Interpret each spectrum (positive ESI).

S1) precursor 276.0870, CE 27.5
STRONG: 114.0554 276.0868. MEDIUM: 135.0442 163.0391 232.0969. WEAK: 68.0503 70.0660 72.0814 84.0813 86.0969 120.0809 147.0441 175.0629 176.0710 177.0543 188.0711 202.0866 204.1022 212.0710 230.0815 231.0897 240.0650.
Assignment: Ion formula C14H14NO5+; adduct and structure open. (p = 0.98).
Peak assignments: 276.0868 C14H14NO5+ precursor; 240.0650 C14H10NO3+ loss of 2 H2O; 232.0969 C13H14NO3+ loss of CO2; 204.1022 C12H14NO2+ loss of C2O3; 202.0866 C12H12NO2+ loss of C2H2O3; 188.0711 C11H10NO2+ loss of C3H4O3; 177.0543 C10H9O3+ loss of C4H5NO2; 163.0391 C9H7O3+ loss of C5H7NO2; 135.0442 C8H7O2+ loss of C6H7NO3; 114.0554 C5H8NO2+ loss of C9H6O3; 70.0660 C4H8N+; 68.0503 C4H6N+

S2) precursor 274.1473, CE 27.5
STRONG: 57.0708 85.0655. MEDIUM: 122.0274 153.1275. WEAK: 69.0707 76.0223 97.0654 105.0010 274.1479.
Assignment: Likely formula C13H23NO3S ([M+H]+, ion C13H24NO3S+). (p = 0.96).
Peak assignments: 274.1479 C13H24NO3S+ precursor; 153.1275 C10H17O+ loss of C3H7NO2S; 122.0274 C3H8NO2S+ loss of C10H16O; 97.0654 C6H9O+ loss of C7H15NO2S; 85.0655 C5H9O+ loss of C8H15NO2S; 76.0223 C2H6NS+ loss of C11H18O3; 57.0708 C4H9+

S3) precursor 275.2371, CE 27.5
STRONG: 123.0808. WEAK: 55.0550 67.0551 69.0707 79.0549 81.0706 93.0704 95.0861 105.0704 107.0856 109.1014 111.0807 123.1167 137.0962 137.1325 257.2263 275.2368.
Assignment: Ion formula C19H31O+; adduct and structure open. (p = 1.00).
Peak assignments: 275.2368 C19H31O+ precursor; 137.0962 C9H13O+ loss of C10H18; 123.1167 C9H15+ loss of C10H16O; 123.0808 C8H11O+ loss of C11H20; 111.0807 C7H11O+ loss of C12H20; 95.0861 C7H11+ loss of C12H20O; 81.0706 C6H9+ loss of C13H22O; 67.0551 C5H7+

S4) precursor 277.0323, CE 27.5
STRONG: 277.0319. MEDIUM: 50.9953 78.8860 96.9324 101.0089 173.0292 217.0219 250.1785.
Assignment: No annotation.

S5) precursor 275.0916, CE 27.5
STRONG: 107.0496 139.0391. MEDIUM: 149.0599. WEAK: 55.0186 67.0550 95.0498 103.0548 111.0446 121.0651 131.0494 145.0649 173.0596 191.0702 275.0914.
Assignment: [M+H]+ of Afzelechin (C15H14O5); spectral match. Oc1ccc(C2Oc3cc(O)cc(O)c3CC2O)cc1.
Peak assignments: 275.0914 C15H15O5+ precursor; 191.0702 C11H11O3+ loss of C4H4O2; 173.0596 C11H9O2+ loss of C4H6O3; 149.0599 C9H9O2+ loss of C6H6O3; 145.0649 C10H9O+ loss of C5H6O4; 139.0391 C7H7O3+ loss of C8H8O2; 121.0651 C8H9O+ loss of C7H6O4; 111.0446 C6H7O2+ loss of C9H8O3; 107.0496 C7H7O+ hydroxybenzyl; 103.0548 C8H7+ loss of C7H8O5; 95.0498 C6H7O+ from *c1ccc(O)cc1

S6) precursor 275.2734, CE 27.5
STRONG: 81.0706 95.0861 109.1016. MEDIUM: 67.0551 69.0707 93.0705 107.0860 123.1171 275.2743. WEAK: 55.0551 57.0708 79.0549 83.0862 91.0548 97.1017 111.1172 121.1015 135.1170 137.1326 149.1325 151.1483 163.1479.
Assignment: Ion formula C20H35+; adduct and structure open. (p = 1.00).
Peak assignments: 275.2743 C20H35+ precursor; 163.1479 C12H19+ loss of C8H16; 151.1483 C11H19+ loss of C9H16; 149.1325 C11H17+ loss of C9H18; 137.1326 C10H17+ loss of C10H18; 135.1170 C10H15+ loss of C10H20; 123.1171 C9H15+ loss of C11H20; 121.1015 C9H13+ loss of C11H22; 111.1172 C8H15+ loss of C12H20; 109.1016 C8H13+ loss of C12H22; 107.0860 C8H11+ loss of C12H24; 97.1017 C7H13+ loss of C13H22; 95.0861 C7H11+ loss of C13H24; 93.0705 C7H9+ loss of C13H26; 91.0548 C7H7+ loss of C13H28; 83.0862 C6H11+ loss of C14H24; 81.0706 C6H9+ loss of C14H26; 79.0549 C6H7+ loss of C14H28; 69.0707 C5H9+; 67.0551 C5H7+; 57.0708 C4H9+; 55.0551 C4H7+
Structure candidates for C20H36O [M+H-H2O]+, most likely first: icosa-9,11,14-trien-8-ol, CCCCCC=CCC=CC=CC(O)CCCCCCC (0.06); 6R,7S-Epoxy-3Z,9Z-eicosadiene, CCC=CCC1OC1CC=CCCCCCCCCCC (0.04); not listed (0.90)

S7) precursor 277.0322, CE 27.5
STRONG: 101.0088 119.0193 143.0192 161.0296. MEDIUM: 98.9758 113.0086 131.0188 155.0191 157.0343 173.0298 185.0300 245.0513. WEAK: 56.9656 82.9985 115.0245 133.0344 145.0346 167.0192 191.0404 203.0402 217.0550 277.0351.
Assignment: Unassigned.

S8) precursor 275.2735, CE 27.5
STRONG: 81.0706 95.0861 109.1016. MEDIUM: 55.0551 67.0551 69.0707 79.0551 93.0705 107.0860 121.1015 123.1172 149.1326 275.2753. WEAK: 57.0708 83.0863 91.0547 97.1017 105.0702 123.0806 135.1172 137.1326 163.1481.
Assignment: Ion formula C20H35+; adduct and structure open. (p = 1.00).
Peak assignments: 275.2753 C20H35+ precursor; 163.1481 C12H19+ loss of C8H16; 149.1326 C11H17+ loss of C9H18; 137.1326 C10H17+ loss of C10H18; 135.1172 C10H15+ loss of C10H20; 123.1172 C9H15+ loss of C11H20; 121.1015 C9H13+ loss of C11H22; 109.1016 C8H13+ loss of C12H22; 107.0860 C8H11+ loss of C12H24; 105.0702 C8H9+ loss of C12H26; 97.1017 C7H13+ loss of C13H22; 95.0861 C7H11+ loss of C13H24; 93.0705 C7H9+ loss of C13H26; 91.0547 C7H7+ loss of C13H28; 83.0863 C6H11+ loss of C14H24; 81.0706 C6H9+ loss of C14H26; 79.0551 C6H7+ loss of C14H28; 69.0707 C5H9+; 67.0551 C5H7+; 57.0708 C4H9+; 55.0551 C4H7+
Structure candidates for C20H36O [M+H-H2O]+, most likely first: icosa-9,11,14-trien-8-ol, CCCCCC=CCC=CC=CC(O)CCCCCCC (0.06); 6R,7S-Epoxy-3Z,9Z-eicosadiene, CCC=CCC1OC1CC=CCCCCCCCCCC (0.04); not listed (0.90)

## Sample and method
Organism listed for the study: Ficus carica
Mass spectrometer: Q Exactive
Data set: Reference metabolome of Ficus carica, several tissues, redundant spectra removed
